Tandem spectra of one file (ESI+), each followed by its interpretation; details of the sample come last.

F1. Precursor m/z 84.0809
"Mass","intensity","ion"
"53.0027","1",""
"55.0547","4","C4H7+ (loss of CH3N)"
"56.0498","26","C3H6N+ (loss of C2H4)"
"56.9651","5",""
"67.0543","1","C5H7+ (loss of NH3)"
"69.0580","1",""
"71.9520","17",""
"82.0654","1",""
"84.0808","100","C5H10N+ (precursor)"
Annotation?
The ion is C5H10N+. tR 662 s. Collision energy 32.
Chance of each structure: Prolinol, OCC1CCCN1 as [M+H-H2O]+ (19%) | piperidin-3-ol, OC1CCCNC1 as [M+H-H2O]+ (10%) | Tetrahydropyridine, C1=CNCCC1 as [M+H]+ (5%) | not listed (66%)

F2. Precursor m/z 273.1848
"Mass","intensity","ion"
"81.0699","2","C6H9+"
"91.0539","2","C7H7+"
"93.0697","2","C7H9+"
"105.0699","4","C8H9+"
"117.0701","7","C9H9+"
"119.0860","3","C9H11+"
"129.0700","16","C10H9+"
"131.0856","7","C10H11+"
"143.0856","18","C11H11+"
"145.1013","3","C11H13+"
"147.0802","3","C10H11O+"
"147.1171","2","C11H15+"
"155.0864","2","C12H11+"
"157.1012","19","C12H13+"
"159.1167","3","C12H15+"
"169.1015","2","C13H13+"
"171.0811","2","C12H11O+"
"171.1163","11","C13H15+"
"173.1328","3","C13H17+"
"175.0750","2","C11H11O2+ (loss of C7H14)"
"181.1000","2",""
"185.0961","7","C13H13O+ (loss of C5H12O)"
"185.1329","3","C14H17+ (loss of C4H8O2)"
"189.0913","3","C12H13O2+ (loss of C6H12)"
"199.1109","4",""
"202.8730","2",""
"203.1062","7","C13H15O2+ (loss of C5H10)"
"211.1487","4","C16H19+ (loss of C2H6O2)"
"213.1641","24","C16H21+ (loss of C2H4O2)"
"217.1226","10","C14H17O2+ (loss of C4H8)"
"218.8681","3",""
"220.8835","3",""
"227.1798","8","C17H23+ (loss of CH2O2)"
"237.1635","3","C18H21+ (loss of 2 H2O)"
"255.1664","8",""
"273.1844","100","C18H25O2+ (precursor)"
Best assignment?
The ion is C18H25O2+. May be an in-source fragment. tR 669 s. Collision energy 32.

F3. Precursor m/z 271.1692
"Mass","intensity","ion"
"55.0545","4","C4H7+"
"67.0543","3","C5H7+"
"81.0336","14","C5H5O+"
"91.0544","7","C7H7+"
"93.0695","4","C7H9+"
"105.0701","3","C8H9+"
"117.0699","10","C9H9+"
"129.0701","14","C10H9+"
"131.0853","5","C10H11+"
"135.0444","6","C8H7O2+"
"141.0703","9","C11H9+"
"143.0860","12","C11H11+"
"145.0649","5","C10H9O+"
"145.1011","4","C11H13+"
"155.0853","22","C12H11+"
"157.0658","4","C11H9O+"
"157.1004","6","C12H13+"
"159.0804","4","C11H11O+"
"161.0607","4","C10H9O2+"
"169.0647","4","C12H9O+"
"169.1012","18","C13H13+"
"173.0598","6","C11H9O2+ (loss of C7H14)"
"173.0957","5","C12H13O+ (loss of C6H10O)"
"183.0801","9","C13H11O+ (loss of C5H12O)"
"183.1172","6","C14H15+ (loss of C4H8O2)"
"187.0755","12","C12H11O2+ (loss of C6H12)"
"197.0949","4",""
"201.0916","11","C13H13O2+ (loss of C5H10)"
"211.1478","5","C16H19+ (loss of C2H4O2)"
"215.1055","5",""
"225.1645","15","C17H21+ (loss of CH2O2)"
"227.1411","5",""
"229.1586","3","C16H21O+ (loss of C2H2O)"
"243.1743","13","C17H23O+ (loss of CO)"
"253.1557","10",""
"271.1687","100","C18H23O2+ (precursor)"
Which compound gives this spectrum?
The ion is C18H23O2+. tR 670 s. Collision energy 32.

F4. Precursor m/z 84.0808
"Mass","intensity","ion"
"53.0026","1",""
"55.0545","4","C4H7+ (loss of CH3N)"
"56.0498","27","C3H6N+ (loss of C2H4)"
"56.9651","6",""
"67.0545","2","C5H7+ (loss of NH3)"
"69.0568","1",""
"71.9520","19",""
"84.0808","100","C5H10N+ (precursor)"
What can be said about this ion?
The ion is C5H10N+. tR 672 s. Collision energy 32.
Chance of each structure: Prolinol, OCC1CCCN1 as [M+H-H2O]+ (19%) | piperidin-3-ol, OC1CCCNC1 as [M+H-H2O]+ (10%) | Tetrahydropyridine, C1=CNCCC1 as [M+H]+ (5%) | not listed (66%)

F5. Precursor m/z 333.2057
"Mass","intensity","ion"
"53.0064","6",""
"69.0689","6",""
"80.9484","6",""
"81.0695","11","C6H9+"
"93.0705","10","C7H9+"
"99.0802","7","C6H11O+"
"121.0651","8","C8H9O+"
"157.1027","9",""
"159.0821","17",""
"171.1176","10","C13H15+"
"173.0970","7","C12H13O+"
"185.0959","10","C13H13O+"
"199.1108","7",""
"201.1306","9",""
"217.1210","11",""
"218.8689","20",""
"231.1387","13","C15H19O2+"
"279.1789","10",""
"287.1917","7",""
"297.1849","37","C20H25O2+ (loss of 2 H2O)"
"315.1958","100","C20H27O3+ (loss of H2O)"
What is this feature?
The ion is C20H29O4+. tR 668 s. Collision energy 32.

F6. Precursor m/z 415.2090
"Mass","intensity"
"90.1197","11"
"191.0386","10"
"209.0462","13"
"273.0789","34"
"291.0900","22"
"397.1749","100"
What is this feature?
Unassigned. tR 681 s. Collision energy 32.

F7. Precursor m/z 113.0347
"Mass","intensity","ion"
"67.0541","3",""
"68.0495","3",""
"69.0336","2",""
"69.0448","9","C3H5N2+ (loss of CO2)"
"70.0288","21","C3H4NO+ (loss of HNCO)"
"70.0657","2",""
"71.0494","3",""
"71.0590","2",""
"81.0442","2",""
"82.0286","6",""
"84.0806","2",""
"85.0284","2",""
"85.0760","4",""
"86.0600","3",""
"95.0245","3","C4H3N2O+ (loss of H2O)"
"95.0490","2",""
"96.0082","17","C4H2NO2+ (loss of NH3)"
"96.0440","2",""
"99.0030","2",""
"113.0352","100","C4H5N2O2+ (precursor)"
Best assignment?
C4H5N2O2+; most likely C4H4N2O2 as [M+H]+. No structure assigned. tR 675 s. Collision energy 32.
Chance of each structure for C4H4N2O2 [M+H]+: Uracil, O=c1cc[nH]c(=O)[nH]1 (47%) | not listed (53%)

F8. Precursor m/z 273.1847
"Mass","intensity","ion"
"55.0545","2","C4H7+"
"67.0543","2","C5H7+"
"79.0541","3","C6H7+"
"91.0543","3","C7H7+"
"93.0702","2","C7H9+"
"105.0698","4","C8H9+"
"117.0698","8","C9H9+"
"119.0853","3","C9H11+"
"129.0699","27","C10H9+"
"131.0856","10","C10H11+"
"133.1013","3","C10H13+"
"143.0855","26","C11H11+"
"145.1013","3","C11H13+"
"147.0798","3","C10H11O+"
"147.1170","2","C11H15+"
"155.0861","3","C12H11+"
"157.1012","24","C12H13+"
"161.0959","3","C11H13O+"
"169.1016","2","C13H13+"
"171.1164","14","C13H15+"
"173.1328","3","C13H17+"
"175.0753","9","C11H11O2+ (loss of C7H14)"
"181.0996","2",""
"185.0960","6","C13H13O+ (loss of C5H12O)"
"185.1328","4","C14H17+ (loss of C4H8O2)"
"189.0917","8","C12H13O2+ (loss of C6H12)"
"199.1111","4","C14H15O+ (loss of C4H10O)"
"203.1063","8","C13H15O2+ (loss of C5H10)"
"211.1478","4","C16H19+ (loss of C2H6O2)"
"213.1638","39","C16H21+ (loss of C2H4O2)"
"217.1220","6","C14H17O2+ (loss of C4H8)"
"227.1799","15","C17H23+ (loss of CH2O2)"
"237.1633","2","C18H21+ (loss of 2 H2O)"
"245.1944","2",""
"255.1740","9","C18H23O+ (loss of H2O)"
"273.1847","100","C18H25O2+ (precursor)"
What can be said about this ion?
The ion is C18H25O2+. May be an in-source fragment. tR 682 s. Collision energy 32.

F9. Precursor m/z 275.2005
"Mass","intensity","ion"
"67.0544","4","C5H7+"
"81.0699","3","C6H9+"
"91.0543","6","C7H7+"
"93.0701","4","C7H9+"
"95.0857","4","C7H11+"
"105.0700","8","C8H9+"
"107.0856","3","C8H11+"
"109.1013","3","C8H13+"
"117.0700","6","C9H9+"
"119.0857","7","C9H11+"
"121.1013","3","C9H13+"
"129.0700","3","C10H9+"
"131.0857","11","C10H11+"
"133.1015","7","C10H13+"
"141.0702","3","C11H9+"
"145.1013","11","C11H13+"
"147.1170","7","C11H15+"
"157.1013","4","C12H13+"
"159.1169","7","C12H15+"
"161.1324","3","C12H17+"
"169.1009","4",""
"173.0965","3","C12H13O+"
"173.1327","7","C13H17+"
"175.1481","3","C13H19+"
"183.1171","6",""
"187.1119","7","C13H15O+ (loss of C5H12O)"
"191.1064","3","C12H15O2+ (loss of C6H12)"
"201.1273","5","C14H17O+ (loss of C4H10O)"
"205.1221","4","C13H17O2+ (loss of C5H10)"
"213.1644","3","C16H21+ (loss of C2H6O2)"
"215.1808","7",""
"219.1378","4","C14H19O2+ (loss of C4H8)"
"229.1982","5",""
"239.1800","6","C18H23+ (loss of 2 H2O)"
"257.1899","13","C18H25O+ (loss of H2O)"
"275.2008","100","C18H27O2+ (precursor)"
What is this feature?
The ion is C18H27O2+. tR 677 s. Collision energy 32.

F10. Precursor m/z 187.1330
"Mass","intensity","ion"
"56.9652","6",""
"59.0496","4","C3H7O+"
"67.0545","43","C5H7+"
"71.0498","4",""
"80.9451","6",""
"81.0696","5","C6H9+"
"83.0855","4",""
"84.9597","5",""
"85.0649","5","C5H9O+"
"88.0221","4",""
"90.9034","10",""
"91.0541","5","C7H7+ (loss of C3H12O3)"
"95.0857","8","C7H11+ (loss of C3H8O3)"
"100.9913","6",""
"106.9434","8",""
"108.9597","9",""
"109.1013","100","C8H13+ (loss of C2H6O3)"
"113.0186","4",""
"115.0058","4",""
"116.9664","6",""
"119.0861","9","C9H11+ (loss of CH8O3)"
"122.9294","35",""
"131.0855","4",""
"136.9543","4",""
"137.0972","7","C9H13O+ (loss of CH6O2)"
"140.9403","33",""
"141.0147","7",""
"144.9974","5",""
"154.9648","9",""
"155.1077","15","C9H15O2+ (loss of CH4O)"
"159.0128","10",""
"159.1152","4",""
"159.9855","7",""
"172.9878","14",""
"173.0450","17",""
"173.1176","25","C9H17O3+ (loss of CH2)"
What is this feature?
C10H19O3+; most likely C10H18O3 as [M+H]+. No structure assigned. tR 659 s. Collision energy 32.
Chance of each structure for C10H18O3 [M+H]+: Methyl 9-oxononanoate, COC(=O)CCCCCCCC=O (18%) | methyl 8-oxononanoate, COC(=O)CCCCCCC(C)=O (7%) | not listed (75%)

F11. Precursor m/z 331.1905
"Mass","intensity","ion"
"69.0697","11","C5H9+"
"98.9849","16",""
"117.0707","14","C9H9+"
"143.0874","16",""
"155.0854","18","C12H11+"
"157.1016","18","C12H13+"
"159.0813","16","C11H11O+"
"173.0964","18","C12H13O+"
"187.1119","12","C13H15O+"
"237.1279","20","C17H17O+ (loss of C3H10O3)"
"266.9346","12",""
"295.1703","28","C20H23O2+ (loss of 2 H2O)"
"296.9582","13",""
"299.1217","13",""
"299.2018","29",""
"313.1811","100","C20H25O3+ (loss of H2O)"
Best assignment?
The ion is C20H27O4+. tR 660 s. Collision energy 32.

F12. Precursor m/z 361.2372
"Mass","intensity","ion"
"76.0339","22",""
"81.0699","26","C6H9+"
"119.0861","31","C9H11+"
"325.2193","76",""
"343.2283","100","C22H31O3+ (loss of H2O)"
"347.8648","25",""
"361.2371","89","C22H33O4+ (precursor)"
What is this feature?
The ion is C22H33O4+. tR 660 s. Collision energy 32.

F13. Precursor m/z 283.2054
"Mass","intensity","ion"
"84.9601","7",""
"93.0695","6","C7H9+"
"95.0858","7","C7H11+"
"113.0967","4","C7H13O+"
"131.0944","5",""
"141.0709","4","C11H9+"
"143.0851","6","C11H11+"
"157.1014","5","C12H13+"
"167.0849","4","C13H11+"
"169.0987","4",""
"171.1167","4","C13H15+"
"181.1025","7",""
"183.1166","27","C14H15+"
"185.1331","20","C14H17+ (loss of C6H10O)"
"197.1310","4",""
"209.1329","17","C16H17+ (loss of C4H10O)"
"223.1461","4",""
"234.1471","4",""
"255.8875","5",""
"265.1937","17",""
"268.9820","3",""
"269.8912","4",""
"283.2073","100","C20H27O+ (precursor)"
What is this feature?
The ion is C20H27O+. tR 665 s. Collision energy 32.

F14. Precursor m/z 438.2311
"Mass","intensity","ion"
"79.0547","11","C6H7+"
"81.0696","13","C6H9+"
"88.0392","13","C3H6NO2+"
"91.0543","12","C7H7+"
"93.0698","14","C7H9+"
"95.0857","21","C7H11+"
"102.0379","11","C4H8NS+"
"105.0709","9","C8H9+"
"107.0861","9","C8H11+"
"117.0698","10","C9H9+"
"119.0854","9","C9H11+"
"121.1011","9","C9H13+"
"131.0162","19","C5H7O2S+"
"131.0865","15","C10H11+"
"132.0116","14","C4H6NO2S+"
"133.1013","10","C10H13+"
"143.0858","15","C11H11+"
"145.1018","15","C11H13+"
"148.0427","100","C5H10NO2S+"
"155.0869","8",""
"157.1010","15","C12H13+"
"159.1176","9","C12H15+"
"169.1022","15","C13H13+"
"171.1169","22","C13H15+"
"183.1176","8","C14H15+"
"185.0974","9",""
"185.1315","14",""
"187.1110","8","C13H15O+"
"199.1104","12",""
"237.1640","10","C18H21+"
"255.1715","10",""
"273.1858","23","C18H25O2+"
"281.1873","9",""
"299.2012","50","C20H27O2+"
"420.2120","29",""
"438.2329","72","C23H36NO5S+ (precursor)"
Which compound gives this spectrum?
The ion is C23H36NO5S+. tR 680 s. Collision energy 32.

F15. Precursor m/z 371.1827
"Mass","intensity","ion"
"50.0005","1",""
"62.9817","1",""
"327.1512","2",""
"335.1577","1",""
"353.1738","5","C20H26NaO4+ (loss of H2O)"
"371.1818","100","C20H28NaO5+ (precursor)"
Identity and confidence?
The ion is C20H28NaO5+. tR 668 s. Collision energy 32.

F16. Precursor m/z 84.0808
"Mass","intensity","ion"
"53.0028","1",""
"55.0545","4","C4H7+ (loss of CH3N)"
"56.0498","25","C3H6N+ (loss of C2H4)"
"56.9651","6",""
"67.0540","1","C5H7+ (loss of NH3)"
"69.0574","1",""
"71.9519","18",""
"84.0808","100","C5H10N+ (precursor)"
Identity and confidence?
The ion is C5H10N+. tR 667 s. Collision energy 32.
Chance of each structure: Prolinol, OCC1CCCN1 as [M+H-H2O]+ (19%) | piperidin-3-ol, OC1CCCNC1 as [M+H-H2O]+ (10%) | Tetrahydropyridine, C1=CNCCC1 as [M+H]+ (5%) | not listed (66%)

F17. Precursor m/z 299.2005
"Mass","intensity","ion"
"67.0544","3","C5H7+"
"79.0543","3","C6H7+"
"81.0703","5","C6H9+"
"91.0547","3","C7H7+"
"93.0698","5","C7H9+"
"95.0855","4","C7H11+"
"105.0703","5","C8H9+"
"107.0855","5","C8H11+"
"117.0701","5","C9H9+"
"119.0856","4","C9H11+"
"129.0699","8","C10H9+"
"131.0860","6","C10H11+"
"133.1012","3","C10H13+"
"143.0859","9","C11H11+"
"145.0655","4","C10H9O+"
"145.1015","7","C11H13+"
"147.1174","3","C11H15+"
"155.0857","3","C12H11+"
"157.1015","10","C12H13+"
"159.0816","4","C11H11O+"
"159.1173","8","C12H15+"
"169.1012","5","C13H13+"
"171.1163","12","C13H15+"
"173.1330","4","C13H17+"
"183.1163","8","C14H15+"
"185.1328","7","C14H17+"
"187.1128","5","C13H15O+"
"197.1335","5","C15H17+"
"199.1117","3","C14H15O+"
"201.1272","12","C14H17O+ (loss of C6H10O)"
"215.1439","4","C15H19O+ (loss of C5H8O)"
"253.1976","4",""
"263.1808","3",""
"271.2063","6","C19H27O+ (loss of CO)"
"281.1894","16","C20H25O+ (loss of H2O)"
"299.2010","100","C20H27O2+ (precursor)"
Identity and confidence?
The ion is C20H27O2+. tR 660 s. Collision energy 32.

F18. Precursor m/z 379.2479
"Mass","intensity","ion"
"67.0546","22","C5H7+"
"81.0701","40","C6H9+"
"85.0652","22",""
"91.0545","18","C7H7+"
"93.0704","30","C7H9+"
"95.0854","54","C7H11+"
"99.0805","18","C6H11O+"
"105.0700","24","C8H9+"
"107.0860","20","C8H11+"
"117.0704","19","C9H9+"
"119.0855","34","C9H11+"
"121.1019","22","C9H13+"
"129.0702","17","C10H9+"
"131.0862","25","C10H11+"
"133.1023","24",""
"137.0968","22","C9H13O+"
"143.0875","17",""
"145.1019","26","C11H13+"
"147.1183","23",""
"157.1015","18","C12H13+"
"159.1183","25",""
"171.1184","25",""
"173.1335","24",""
"183.1178","19","C14H15+"
"185.1348","17",""
"213.1278","19",""
"231.1379","18",""
"271.2071","16",""
"289.2148","24",""
"299.1998","17","C20H27O2+ (loss of C2H8O3)"
"307.2062","28",""
"317.2122","21","C20H29O3+ (loss of C2H6O2)"
"325.2158","75","C22H29O2+ (loss of 3 H2O)"
"343.2273","100","C22H31O3+ (loss of 2 H2O)"
"361.2402","53",""
"379.2489","25","C22H35O5+ (precursor)"
Identity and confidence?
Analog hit: Prostaglandin E2 | CCCCCC(O)C=CC1C(O)CC(=O)C1CC=CCCCC(=O)O | [M+H-H2O]+ | delta +44.0262 | +C2H4O. That gives C22H35O5+. The scaffold is a hypothesis. tR 657 s. Collision energy 32.

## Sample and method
Species: Homo sapiens
Instrument: Thermo Q Exactive HF-X Orbitrap
Study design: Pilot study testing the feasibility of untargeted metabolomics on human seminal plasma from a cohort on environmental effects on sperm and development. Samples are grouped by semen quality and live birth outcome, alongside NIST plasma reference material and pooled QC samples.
Material: seminal plasma
Clinical group: low semen quality
Birth outcome: Live birth
Run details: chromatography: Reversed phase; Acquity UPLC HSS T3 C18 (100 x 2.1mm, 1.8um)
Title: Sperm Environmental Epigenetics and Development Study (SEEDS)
